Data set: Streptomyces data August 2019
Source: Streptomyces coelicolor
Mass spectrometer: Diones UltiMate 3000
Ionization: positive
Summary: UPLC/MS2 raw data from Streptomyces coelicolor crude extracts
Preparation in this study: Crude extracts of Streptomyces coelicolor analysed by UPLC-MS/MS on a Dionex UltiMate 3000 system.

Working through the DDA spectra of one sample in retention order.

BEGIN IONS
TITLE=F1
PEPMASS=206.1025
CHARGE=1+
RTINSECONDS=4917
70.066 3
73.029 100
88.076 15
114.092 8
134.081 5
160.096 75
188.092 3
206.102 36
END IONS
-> Ion C8H16NO5+, likely [M+H]+ of C8H15NO5; structure open. Likely class: Carboxylic acids and derivatives.
Possible structures for C8H15NO5 [M+H]+ (probability): O=COCCN(CCO)CCOC=O (in silico): 12% | other: 88%
Fragment ions: 206.102 C8H16NO5+ precursor | 160.096 C7H14NO3+ loss of CH2O2 | 134.081 C5H12NO3+ loss of C3H4O2 | 114.092 C6H12NO+ loss of C2H4O4 | 88.076 C4H10NO+ | 73.029 C3H5O2+

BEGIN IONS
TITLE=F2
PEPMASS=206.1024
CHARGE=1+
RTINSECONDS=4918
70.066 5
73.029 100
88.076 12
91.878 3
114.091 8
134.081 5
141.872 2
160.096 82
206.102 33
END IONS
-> Ion C8H16NO5+, likely [M+H]+ of C8H15NO5; structure open. Likely class: Carboxylic acids and derivatives.
Possible structures for C8H15NO5 [M+H]+ (probability): O=COCCN(CCO)CCOC=O (in silico): 12% | other: 88%
Fragment ions: 206.102 C8H16NO5+ precursor | 160.096 C7H14NO3+ loss of CH2O2 | 134.081 C5H12NO3+ loss of C3H4O2 | 114.091 C6H12NO+ loss of C2H4O4 | 88.076 C4H10NO+ | 73.029 C3H5O2+ | 70.066 C4H8N+

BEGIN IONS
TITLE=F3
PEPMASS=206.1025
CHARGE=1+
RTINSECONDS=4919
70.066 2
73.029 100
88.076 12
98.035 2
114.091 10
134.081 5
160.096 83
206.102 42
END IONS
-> Ion C8H16NO5+, likely [M+H]+ of C8H15NO5; structure open. Likely class: Carboxylic acids and derivatives.
Possible structures for C8H15NO5 [M+H]+ (probability): O=COCCN(CCO)CCOC=O (in silico): 12% | other: 88%
Fragment ions: 206.102 C8H16NO5+ precursor | 160.096 C7H14NO3+ loss of CH2O2 | 134.081 C5H12NO3+ loss of C3H4O2 | 114.091 C6H12NO+ loss of C2H4O4 | 88.076 C4H10NO+ | 73.029 C3H5O2+

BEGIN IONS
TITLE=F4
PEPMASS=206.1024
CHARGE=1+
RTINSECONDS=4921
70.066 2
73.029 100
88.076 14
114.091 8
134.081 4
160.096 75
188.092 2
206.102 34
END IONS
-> Ion C8H16NO5+, likely [M+H]+ of C8H15NO5; structure open. Likely class: Carboxylic acids and derivatives.
Possible structures for C8H15NO5 [M+H]+ (probability): O=COCCN(CCO)CCOC=O (in silico): 12% | other: 88%
Fragment ions: 206.102 C8H16NO5+ precursor | 160.096 C7H14NO3+ loss of CH2O2 | 114.091 C6H12NO+ loss of C2H4O4 | 88.076 C4H10NO+ | 73.029 C3H5O2+

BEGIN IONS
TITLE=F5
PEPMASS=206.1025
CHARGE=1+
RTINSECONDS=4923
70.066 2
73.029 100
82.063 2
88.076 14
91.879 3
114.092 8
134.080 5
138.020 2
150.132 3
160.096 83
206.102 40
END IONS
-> Ion C8H16NO5+, likely [M+H]+ of C8H15NO5; structure open. Likely class: Carboxylic acids and derivatives.
Possible structures for C8H15NO5 [M+H]+ (probability): O=COCCN(CCO)CCOC=O (in silico): 12% | other: 88%
Fragment ions: 206.102 C8H16NO5+ precursor | 160.096 C7H14NO3+ loss of CH2O2 | 134.080 C5H12NO3+ loss of C3H4O2 | 114.092 C6H12NO+ loss of C2H4O4 | 88.076 C4H10NO+ | 73.029 C3H5O2+

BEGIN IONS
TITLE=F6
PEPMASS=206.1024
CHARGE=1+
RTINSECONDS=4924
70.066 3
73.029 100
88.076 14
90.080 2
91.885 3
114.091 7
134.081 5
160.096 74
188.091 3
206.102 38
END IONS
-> Ion C8H16NO5+, likely [M+H]+ of C8H15NO5; structure open. Likely class: Carboxylic acids and derivatives.
Possible structures for C8H15NO5 [M+H]+ (probability): O=COCCN(CCO)CCOC=O (in silico): 12% | other: 88%
Fragment ions: 206.102 C8H16NO5+ precursor | 160.096 C7H14NO3+ loss of CH2O2 | 134.081 C5H12NO3+ loss of C3H4O2 | 114.091 C6H12NO+ loss of C2H4O4 | 88.076 C4H10NO+ | 73.029 C3H5O2+

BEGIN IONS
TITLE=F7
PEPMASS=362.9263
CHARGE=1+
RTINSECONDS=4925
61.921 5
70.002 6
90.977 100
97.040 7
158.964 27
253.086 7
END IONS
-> Unassigned.

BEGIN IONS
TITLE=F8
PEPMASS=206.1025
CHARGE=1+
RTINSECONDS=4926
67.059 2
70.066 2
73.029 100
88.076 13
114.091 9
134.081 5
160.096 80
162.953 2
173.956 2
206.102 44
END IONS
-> Ion C8H16NO5+, likely [M+H]+ of C8H15NO5; structure open. Likely class: Carboxylic acids and derivatives.
Possible structures for C8H15NO5 [M+H]+ (probability): O=COCCN(CCO)CCOC=O (in silico): 12% | other: 88%
Fragment ions: 206.102 C8H16NO5+ precursor | 160.096 C7H14NO3+ loss of CH2O2 | 134.081 C5H12NO3+ loss of C3H4O2 | 114.091 C6H12NO+ loss of C2H4O4 | 88.076 C4H10NO+ | 73.029 C3H5O2+

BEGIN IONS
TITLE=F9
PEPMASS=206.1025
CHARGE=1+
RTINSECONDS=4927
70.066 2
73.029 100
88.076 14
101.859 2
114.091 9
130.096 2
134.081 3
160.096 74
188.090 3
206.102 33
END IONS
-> Ion C8H16NO5+, likely [M+H]+ of C8H15NO5; structure open. Likely class: Carboxylic acids and derivatives.
Possible structures for C8H15NO5 [M+H]+ (probability): O=COCCN(CCO)CCOC=O (in silico): 12% | other: 88%
Fragment ions: 206.102 C8H16NO5+ precursor | 160.096 C7H14NO3+ loss of CH2O2 | 114.091 C6H12NO+ loss of C2H4O4 | 88.076 C4H10NO+ | 73.029 C3H5O2+

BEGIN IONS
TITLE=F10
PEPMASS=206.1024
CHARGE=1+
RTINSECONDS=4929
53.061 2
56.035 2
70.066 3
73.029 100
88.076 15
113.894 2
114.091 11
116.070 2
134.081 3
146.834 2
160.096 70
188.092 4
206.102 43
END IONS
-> Ion C8H16NO5+, likely [M+H]+ of C8H15NO5; structure open. Likely class: Carboxylic acids and derivatives.
Possible structures for C8H15NO5 [M+H]+ (probability): O=COCCN(CCO)CCOC=O (in silico): 12% | other: 88%
Fragment ions: 206.102 C8H16NO5+ precursor | 160.096 C7H14NO3+ loss of CH2O2 | 114.091 C6H12NO+ loss of C2H4O4 | 88.076 C4H10NO+ | 73.029 C3H5O2+

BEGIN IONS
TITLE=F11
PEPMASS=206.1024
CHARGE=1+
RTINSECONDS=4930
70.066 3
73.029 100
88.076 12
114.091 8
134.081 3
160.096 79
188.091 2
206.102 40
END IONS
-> Ion C8H16NO5+, likely [M+H]+ of C8H15NO5; structure open. Likely class: Carboxylic acids and derivatives.
Possible structures for C8H15NO5 [M+H]+ (probability): O=COCCN(CCO)CCOC=O (in silico): 12% | other: 88%
Fragment ions: 206.102 C8H16NO5+ precursor | 160.096 C7H14NO3+ loss of CH2O2 | 114.091 C6H12NO+ loss of C2H4O4 | 88.076 C4H10NO+ | 73.029 C3H5O2+

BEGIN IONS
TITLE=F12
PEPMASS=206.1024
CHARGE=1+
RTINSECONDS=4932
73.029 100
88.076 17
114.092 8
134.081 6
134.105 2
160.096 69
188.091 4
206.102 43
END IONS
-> Ion C8H16NO5+, likely [M+H]+ of C8H15NO5; structure open. Likely class: Carboxylic acids and derivatives.
Possible structures for C8H15NO5 [M+H]+ (probability): O=COCCN(CCO)CCOC=O (in silico): 12% | other: 88%
Fragment ions: 206.102 C8H16NO5+ precursor | 160.096 C7H14NO3+ loss of CH2O2 | 134.081 C5H12NO3+ loss of C3H4O2 | 114.092 C6H12NO+ loss of C2H4O4 | 88.076 C4H10NO+ | 73.029 C3H5O2+

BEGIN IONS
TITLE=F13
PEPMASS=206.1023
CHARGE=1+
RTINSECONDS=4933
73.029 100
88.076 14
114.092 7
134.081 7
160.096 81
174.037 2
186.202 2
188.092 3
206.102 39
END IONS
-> Ion C8H16NO5+, likely [M+H]+ of C8H15NO5; structure open.
Possible structures for C8H15NO5 [M+H]+ (probability): O=COCCN(CCO)CCOC=O (in silico): 12% | other: 88%
Fragment ions: 206.102 C8H16NO5+ precursor | 160.096 C7H14NO3+ loss of CH2O2 | 134.081 C5H12NO3+ loss of C3H4O2 | 114.092 C6H12NO+ loss of C2H4O4 | 88.076 C4H10NO+ | 73.029 C3H5O2+

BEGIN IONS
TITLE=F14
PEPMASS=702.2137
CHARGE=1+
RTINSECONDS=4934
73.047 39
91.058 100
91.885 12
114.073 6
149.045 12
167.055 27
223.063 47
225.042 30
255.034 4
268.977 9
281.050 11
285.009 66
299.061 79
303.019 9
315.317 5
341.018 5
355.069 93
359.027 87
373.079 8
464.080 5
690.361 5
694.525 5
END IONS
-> Unassigned.

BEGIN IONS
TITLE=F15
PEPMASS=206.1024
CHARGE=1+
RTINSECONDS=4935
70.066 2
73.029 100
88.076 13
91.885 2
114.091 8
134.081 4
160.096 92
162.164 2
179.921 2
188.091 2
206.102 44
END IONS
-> Ion C8H16NO5+, likely [M+H]+ of C8H15NO5; structure open. Likely class: Carboxylic acids and derivatives.
Possible structures for C8H15NO5 [M+H]+ (probability): O=COCCN(CCO)CCOC=O (in silico): 12% | other: 88%
Fragment ions: 206.102 C8H16NO5+ precursor | 160.096 C7H14NO3+ loss of CH2O2 | 134.081 C5H12NO3+ loss of C3H4O2 | 114.091 C6H12NO+ loss of C2H4O4 | 88.076 C4H10NO+ | 73.029 C3H5O2+

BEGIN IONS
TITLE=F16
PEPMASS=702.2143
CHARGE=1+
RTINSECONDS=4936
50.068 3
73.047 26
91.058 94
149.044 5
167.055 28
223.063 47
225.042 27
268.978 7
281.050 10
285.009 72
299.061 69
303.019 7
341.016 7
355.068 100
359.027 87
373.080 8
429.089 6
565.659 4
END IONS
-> Unassigned.

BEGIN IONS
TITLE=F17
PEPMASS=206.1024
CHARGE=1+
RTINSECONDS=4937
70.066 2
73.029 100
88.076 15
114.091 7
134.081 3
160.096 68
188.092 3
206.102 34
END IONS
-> Ion C8H16NO5+, likely [M+H]+ of C8H15NO5; structure open. Likely class: Carboxylic acids and derivatives.
Possible structures for C8H15NO5 [M+H]+ (probability): O=COCCN(CCO)CCOC=O (in silico): 12% | other: 88%
Fragment ions: 206.102 C8H16NO5+ precursor | 160.096 C7H14NO3+ loss of CH2O2 | 114.091 C6H12NO+ loss of C2H4O4 | 88.076 C4H10NO+ | 73.029 C3H5O2+

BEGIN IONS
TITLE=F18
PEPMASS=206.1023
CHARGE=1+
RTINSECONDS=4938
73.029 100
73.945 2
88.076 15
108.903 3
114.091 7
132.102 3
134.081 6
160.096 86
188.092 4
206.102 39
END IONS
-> Ion C8H16NO5+, likely [M+H]+ of C8H15NO5; structure open. Likely class: Carboxylic acids and derivatives.
Possible structures for C8H15NO5 [M+H]+ (probability): O=COCCN(CCO)CCOC=O (in silico): 12% | other: 88%
Fragment ions: 206.102 C8H16NO5+ precursor | 160.096 C7H14NO3+ loss of CH2O2 | 134.081 C5H12NO3+ loss of C3H4O2 | 114.091 C6H12NO+ loss of C2H4O4 | 88.076 C4H10NO+ | 73.029 C3H5O2+

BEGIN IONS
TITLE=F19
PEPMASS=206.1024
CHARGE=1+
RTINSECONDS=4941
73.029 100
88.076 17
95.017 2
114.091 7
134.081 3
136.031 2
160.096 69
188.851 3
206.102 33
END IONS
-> Ion C8H16NO5+, likely [M+H]+ of C8H15NO5; structure open.
Possible structures for C8H15NO5 [M+H]+ (probability): O=COCCN(CCO)CCOC=O (in silico): 12% | other: 88%
Fragment ions: 206.102 C8H16NO5+ precursor | 160.096 C7H14NO3+ loss of CH2O2 | 114.091 C6H12NO+ loss of C2H4O4 | 88.076 C4H10NO+ | 73.029 C3H5O2+

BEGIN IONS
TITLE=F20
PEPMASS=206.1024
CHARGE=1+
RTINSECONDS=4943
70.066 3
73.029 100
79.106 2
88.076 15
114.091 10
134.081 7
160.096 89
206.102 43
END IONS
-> Ion C8H16NO5+, likely [M+H]+ of C8H15NO5; structure open. Likely class: Carboxylic acids and derivatives.
Possible structures for C8H15NO5 [M+H]+ (probability): O=COCCN(CCO)CCOC=O (in silico): 12% | other: 88%
Fragment ions: 206.102 C8H16NO5+ precursor | 160.096 C7H14NO3+ loss of CH2O2 | 134.081 C5H12NO3+ loss of C3H4O2 | 114.091 C6H12NO+ loss of C2H4O4 | 88.076 C4H10NO+ | 73.029 C3H5O2+

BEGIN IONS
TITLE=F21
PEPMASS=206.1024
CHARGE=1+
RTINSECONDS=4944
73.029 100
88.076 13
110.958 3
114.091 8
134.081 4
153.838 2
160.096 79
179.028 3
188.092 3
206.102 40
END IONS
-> Ion C8H16NO5+, likely [M+H]+ of C8H15NO5; structure open. Likely class: Carboxylic acids and derivatives.
Possible structures for C8H15NO5 [M+H]+ (probability): O=COCCN(CCO)CCOC=O (in silico): 12% | other: 88%
Fragment ions: 206.102 C8H16NO5+ precursor | 160.096 C7H14NO3+ loss of CH2O2 | 134.081 C5H12NO3+ loss of C3H4O2 | 114.091 C6H12NO+ loss of C2H4O4 | 88.076 C4H10NO+ | 73.029 C3H5O2+

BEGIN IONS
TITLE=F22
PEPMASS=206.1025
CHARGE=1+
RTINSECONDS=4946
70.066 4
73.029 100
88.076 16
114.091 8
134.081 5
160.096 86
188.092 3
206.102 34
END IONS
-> Ion C8H16NO5+, likely [M+H]+ of C8H15NO5; structure open. Likely class: Carboxylic acids and derivatives.
Possible structures for C8H15NO5 [M+H]+ (probability): O=COCCN(CCO)CCOC=O (in silico): 12% | other: 88%
Fragment ions: 206.102 C8H16NO5+ precursor | 160.096 C7H14NO3+ loss of CH2O2 | 134.081 C5H12NO3+ loss of C3H4O2 | 114.091 C6H12NO+ loss of C2H4O4 | 88.076 C4H10NO+ | 73.029 C3H5O2+
